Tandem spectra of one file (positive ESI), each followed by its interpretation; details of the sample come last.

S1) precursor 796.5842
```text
184.0734 = 999
185.0770 = 224
186.0780 = 90
264.2685 = 283 C18H34N+
282.2784 = 32
354.3379 = 30
588.5732 = 92 C39H74NO2+
600.5714 = 474 C40H74NO2+
602.5873 = 56 C40H76NO2+
613.5613 = 33
618.5820 = 289 C40H76NO3+
780.6345 = 86
```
Composition C45H83NO8P+; not identified further. Likely class: Glycerophospholipids. It comes off at 17.8 min.

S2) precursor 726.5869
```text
250.2523 = 32
262.2530 = 999 C18H32N+
264.2686 = 321 C18H34N+
280.2637 = 60 C18H34NO+
282.2791 = 34
419.2366 = 31
420.2396 = 39
476.2994 = 31
516.5167 = 57
528.5139 = 355 C36H66NO+
530.5311 = 53 C36H68NO+
546.5245 = 752 C36H68NO2+
585.5135 = 32
708.5775 = 421 C42H78NO7+ (loss of H2O)
```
HexCer 36:2;O2, C42H79NO8, [M+H]+; hexosylceramide by its class-specific fragments. Sum composition; the individual chains are not resolved. It comes off at 17.8 min.

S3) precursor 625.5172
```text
67.0549 = 130 C5H7+
69.0705 = 103 C5H9+
79.0547 = 75 C6H7+
81.0704 = 196 C6H9+
83.0860 = 115 C6H11+
91.0546 = 132 C7H7+
93.0702 = 103 C7H9+
95.0858 = 243 C7H11+
97.1014 = 102 C7H13+
105.0700 = 111 C8H9+
107.0856 = 91 C8H11+
109.1013 = 133 C8H13+
119.0855 = 165 C9H11+
121.1011 = 145 C9H13+
123.1167 = 66 C9H15+
131.0853 = 70 C10H11+
133.1009 = 115 C10H13+
135.1165 = 104 C10H15+
203.1790 = 222 C15H23+
265.2519 = 140 C18H33O+
339.2887 = 999 C21H39O3+
625.5179 = 853 precursor
```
C41H69O4+; most likely C41H70O5 as [M+H-H2O]+. No structure assigned. Likely class: Glycerolipids. It comes off at 17.8 min.

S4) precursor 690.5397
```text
184.0735 = 999
313.2738 = 38
549.4879 = 639 C35H65O4+
578.5226 = 104
690.5439 = 78 precursor
```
Lipid: PC O-30:1 (C38H76NO7P, [M+H]+). Only the total of carbons and double bonds is known. It comes off at 17.8 min.

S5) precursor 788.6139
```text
120.9664 = 30
164.0083 = 254
184.0734 = 532
185.0769 = 54
186.0778 = 49
265.2525 = 41 C18H33O+
339.2892 = 38
352.2847 = 30
603.5347 = 999 C39H71O4+
647.5009 = 230 C36H72O7P+
745.4778 = 122
```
phosphatidylcholine; PC 36:1; C44H86NO8P; [M+H]+. Only the total of carbons and double bonds is known. It comes off at 17.9 min.

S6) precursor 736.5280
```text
67.0550 = 30
81.0706 = 40
95.0860 = 41 C7H11+
119.0858 = 35
121.1014 = 32
133.1010 = 31
184.0734 = 313
185.0769 = 47
186.0780 = 55
203.1796 = 97 C15H23+
269.2268 = 66 C20H29+
361.2737 = 999 C23H37O3+
376.2609 = 334 C19H39NO4P+
595.5088 = 75 C40H67O3+
```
Composition C42H75NO7P+; not identified further. Likely class: Glycerophospholipids. It comes off at 17.9 min.

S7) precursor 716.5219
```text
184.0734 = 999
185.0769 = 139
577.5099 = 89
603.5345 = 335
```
Composition C39H75NO8P+; not identified further. Likely class: Glycerophospholipids. It comes off at 17.9 min.

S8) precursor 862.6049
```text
184.0734 = 625
185.0769 = 119
186.0777 = 40
264.2686 = 999 C18H34N+
282.2790 = 49 C18H36NO+
572.5768 = 48 C39H74NO+
584.5764 = 451 C40H74NO+
586.5925 = 58 C40H76NO+
602.5870 = 698 C40H76NO2+
677.5487 = 52 C45H73O4+
764.6402 = 985 C46H86NO7+ (loss of H2O4S)
```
Formula C46H87NO11S ([M+H]+), rings plus double bonds: 4. No structure assigned. It comes off at 17.9 min.

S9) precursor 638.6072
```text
57.0709 = 85 C4H9+
67.0550 = 42 C5H7+
71.0864 = 73 C5H11+
79.0551 = 24 C6H7+
81.0708 = 74 C6H9+
83.0864 = 48 C6H11+
85.1019 = 59 C6H13+
91.0550 = 67 C7H7+
93.0705 = 50 C7H9+
95.0860 = 90 C7H11+
97.1019 = 46 C7H13+
109.1018 = 70 C8H13+
119.0858 = 18 C9H11+
121.1018 = 28 C9H13+
123.1173 = 43 C9H15+
131.0862 = 49 C10H11+
145.1020 = 18 C11H13+
283.2633 = 339 C18H35O2+
311.2939 = 322 C20H39O2+
327.2891 = 18 C20H39O3+
582.2449 = 125
638.6080 = 999 precursor
```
Composition C40H80NO4+; not identified further. It comes off at 18.0 min.

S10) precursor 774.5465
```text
184.0735 = 999
185.0770 = 236
186.0778 = 93
385.2736 = 375 C25H37O3+
390.2766 = 102 C20H41NO4P+
```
Composition C45H77NO7P+; not identified further. Likely class: Glycerophospholipids. It comes off at 18.0 min.

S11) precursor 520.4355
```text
57.0708 = 75 C4H9+
71.0863 = 55 C5H11+
85.1018 = 42 C6H13+
149.0597 = 36
177.0546 = 999 C10H9O3+
195.0651 = 204 C10H11O4+
205.1223 = 46 C13H17O2+
213.0759 = 111
233.1172 = 240 C14H17O3+
251.1278 = 31
264.2687 = 30
269.1385 = 45
299.0613 = 31
502.4966 = 34
```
C32H58NO4+; most likely C32H54O4 as [M+NH4]+. No structure assigned. It comes off at 18.0 min.

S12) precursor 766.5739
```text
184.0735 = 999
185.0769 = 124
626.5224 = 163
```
Lipid: PC O-36:5 (C44H80NO7P, [M+H]+). It comes off at 18.0 min.

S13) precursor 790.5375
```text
184.0735 = 724
262.2531 = 612 C18H32N+
264.2687 = 401 C18H34N+
604.5407 = 39
605.5422 = 207
610.5924 = 230 C42H76NO+
612.6077 = 59
628.6024 = 112
649.5195 = 999 C43H69O4+
```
Composition C45H77NO8P+; not identified further. It comes off at 18.0 min.

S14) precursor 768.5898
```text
117.0549 = 105 C5H9O3+
184.0735 = 999
185.0770 = 135
406.3032 = 35
580.5382 = 62
628.5331 = 34
```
[M+H]+ of PC O-36:4, C44H82NO7P (rule-based lipid annotation). It comes off at 18.1 min.

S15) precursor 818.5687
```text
91.0584 = 46
116.0708 = 115 C5H10NO2+
149.0454 = 31
167.0555 = 54
184.0734 = 738
239.0945 = 57
339.2900 = 125 C21H39O3+
535.9698 = 47
633.5705 = 45
677.5505 = 999 C45H73O4+
```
Composition C47H81NO8P+; not identified further. Likely class: Glycerophospholipids. It comes off at 18.2 min.

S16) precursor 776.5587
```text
67.0551 = 31
81.0705 = 53 C6H9+
83.0862 = 34
95.0861 = 55 C7H11+
109.1017 = 36
121.1015 = 45 C9H13+
184.0736 = 46
387.2894 = 999 C25H39O3+
388.2616 = 119 C20H39NO4P+
389.3051 = 471 C25H41O3+
390.2768 = 245 C20H41NO4P+
635.5403 = 198 C43H71O3+
```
C45H79NO7P+; most likely C45H78NO7P as [M+H]+. No structure assigned. Likely class: Glycerophospholipids. It comes off at 18.3 min.

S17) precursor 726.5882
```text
57.0344 = 38
57.0707 = 65 C4H9+
71.0863 = 81 C5H11+
85.1018 = 73 C6H13+
247.2419 = 58 C18H31+
252.2685 = 90 C17H34N+
264.2686 = 999 C18H34N+
282.2789 = 93 C18H36NO+
300.2895 = 121 C18H38NO2+
362.2768 = 47
363.2798 = 34
534.5242 = 168 C35H68NO2+
546.5245 = 987 C36H68NO2+
548.5397 = 168 C36H70NO2+
564.5347 = 291 C36H70NO3+
585.5238 = 374 C39H69O3+
726.5879 = 178 precursor
```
HexCer 18:1;O2/18:1, C42H79NO8, [M+H]+; hexosylceramide by its class-specific fragments. Double-bond positions are not determined. It comes off at 18.4 min.

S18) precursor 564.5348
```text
60.0452 = 49 C2H6NO+
247.2419 = 48 C18H31+
252.2684 = 190 C17H34N+
264.2686 = 999 C18H34N+
282.2790 = 193 C18H36NO+
300.2896 = 109 C18H38NO2+
534.5243 = 161 C35H68NO2+ (loss of CH2O)
546.5244 = 375 C36H68NO2+ (loss of H2O)
564.5349 = 280 precursor
```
Fragments are those of a ceramide. Mass fits Cer 18:1;O2/18:1, C36H69NO3, as [M+H]+. Double-bond positions are not determined. May be an in-source fragment of S17. It comes off at 18.4 min.

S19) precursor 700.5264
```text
131.8557 = 31
237.2206 = 34
311.2580 = 889 C19H35O3+
313.2738 = 700 C19H37O3+
337.2738 = 999 C21H37O3+
364.2603 = 274 C18H39NO4P+
388.2612 = 188 C20H39NO4P+
390.2762 = 286 C20H41NO4P+
522.4813 = 34
559.5118 = 226
686.8568 = 31
```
C39H75NO7P+; most likely C39H74NO7P as [M+H]+. No structure assigned. Likely class: Glycerophospholipids. It comes off at 18.4 min.

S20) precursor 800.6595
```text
247.2419 = 43 C18H31+
252.2688 = 70 C17H34N+
264.2686 = 667 C18H34N+
282.2790 = 57 C18H36NO+
356.3525 = 101 C22H46NO2+
590.5874 = 203 C39H76NO2+
602.5873 = 999 C40H76NO2+
604.6024 = 102 C40H78NO2+
620.5979 = 556 C40H78NO3+
782.6508 = 169 C46H88NO8+ (loss of H2O)
```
C46H90NO9+; most likely C46H89NO9 as [M+H]+. No structure assigned. Likely class: Fatty Acyls. It comes off at 18.5 min.

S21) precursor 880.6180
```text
264.2685 = 401 C18H34N+
356.3520 = 71 C22H46NO2+
590.5871 = 135 C39H76NO2+
602.5871 = 999 C40H76NO2+
604.6025 = 106 C40H78NO2+
620.5977 = 582 C40H78NO3+
782.6508 = 504 C46H88NO8+ (loss of H2O4S)
```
C46H90NO12S+; most likely C46H89NO12S as [M+H]+. No structure assigned. Likely class: Sphingolipids. It comes off at 18.5 min.

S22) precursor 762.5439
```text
184.0734 = 999
185.0769 = 247
186.0777 = 107
378.2765 = 78 C19H41NO4P+
385.2734 = 283 C25H37O3+
```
ether phosphatidylcholine; PC O-36:7; C44H76NO7P; [M+H]+. Sum composition; the individual chains are not resolved. It comes off at 18.5 min.

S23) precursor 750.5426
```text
81.0705 = 39
95.0861 = 45 C7H11+
119.0857 = 42 C9H11+
121.1014 = 35
133.1012 = 33
184.0733 = 311
185.0769 = 77
186.0778 = 32
203.1795 = 84 C15H23+
269.2263 = 59 C20H29+
361.2736 = 999 C23H37O3+
390.2766 = 341 C20H41NO4P+
609.5244 = 80 C41H69O3+
```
Composition C43H77NO7P+; not identified further. It comes off at 18.5 min.

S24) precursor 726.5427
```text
81.0705 = 35
95.0861 = 38
264.2685 = 53 C18H34N+
337.2737 = 482 C21H37O3+
339.2895 = 999 C21H39O3+
388.2611 = 265 C20H39NO4P+
390.2765 = 129 C20H41NO4P+
546.5246 = 60 C36H68NO2+
585.5242 = 200 C39H69O3+
```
C41H77NO7P+; most likely C41H76NO7P as [M+H]+. No structure assigned. Likely class: Glycerophospholipids. It comes off at 18.5 min.

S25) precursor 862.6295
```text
184.0734 = 999
264.2685 = 155 C18H34N+
590.5878 = 35
602.5870 = 282 C40H76NO2+
604.6031 = 34
620.5978 = 85 C40H78NO3+
782.6511 = 103
862.6320 = 72 precursor
```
Level 3: PC 42:6 | C50H88NO8P | [M+H]+. It comes off at 18.5 min.

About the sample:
Organism or sample type: Mus musculus
Mass spectrometer: Q Exactive
Sample metadata: material: whole brain; genotype: wild type; extract: chloroform lipid extract, 3x diluted
Study: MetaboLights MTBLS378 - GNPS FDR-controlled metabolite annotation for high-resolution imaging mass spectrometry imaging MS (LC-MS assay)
Tags: GNPS Metabolomics MetaboLights
